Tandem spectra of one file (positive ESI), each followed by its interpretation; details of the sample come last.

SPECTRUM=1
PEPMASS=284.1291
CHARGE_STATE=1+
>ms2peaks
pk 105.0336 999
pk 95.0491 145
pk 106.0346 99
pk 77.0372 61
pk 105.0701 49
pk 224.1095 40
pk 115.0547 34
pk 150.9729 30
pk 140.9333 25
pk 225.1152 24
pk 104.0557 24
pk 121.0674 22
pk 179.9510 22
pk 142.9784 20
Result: Ion formula C17H18NO3+; adduct and structure open. (p = 1.00). tR 266 s.

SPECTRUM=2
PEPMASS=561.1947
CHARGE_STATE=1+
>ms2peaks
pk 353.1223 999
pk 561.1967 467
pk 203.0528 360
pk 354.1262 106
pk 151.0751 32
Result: Ion formula C26H34NaO12+; adduct and structure open. (p = 0.92). tR 160 s.
Ranked candidates for C26H34O12 [M+Na]+: COc1ccc(C=CC(=O)OC2CC(C)(O)C3C(OC4OC(CO)C(O)C(O)C4O)OC=CC23)cc1OC, p=0.14; none of these, p=0.86

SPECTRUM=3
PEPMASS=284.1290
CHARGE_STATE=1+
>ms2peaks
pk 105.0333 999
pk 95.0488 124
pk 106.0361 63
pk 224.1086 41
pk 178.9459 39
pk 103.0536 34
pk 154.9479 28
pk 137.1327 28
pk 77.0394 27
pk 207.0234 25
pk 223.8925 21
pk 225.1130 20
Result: Ion formula C17H18NO3+; adduct and structure open. (p = 1.00). tR 265 s.

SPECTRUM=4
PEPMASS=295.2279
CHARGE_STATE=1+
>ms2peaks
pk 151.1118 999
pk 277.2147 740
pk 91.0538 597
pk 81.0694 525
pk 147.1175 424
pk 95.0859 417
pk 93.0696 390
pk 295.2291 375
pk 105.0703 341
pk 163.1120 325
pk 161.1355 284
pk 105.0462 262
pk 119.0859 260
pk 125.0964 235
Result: Ion formula C18H31O3+; adduct and structure open. (p = 1.00). tR 179 s.

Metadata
Acquired on: Maxis II HD Bruker q-TOF
Study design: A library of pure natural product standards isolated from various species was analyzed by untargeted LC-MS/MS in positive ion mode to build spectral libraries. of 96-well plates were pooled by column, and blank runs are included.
Run details: run type: standard
Data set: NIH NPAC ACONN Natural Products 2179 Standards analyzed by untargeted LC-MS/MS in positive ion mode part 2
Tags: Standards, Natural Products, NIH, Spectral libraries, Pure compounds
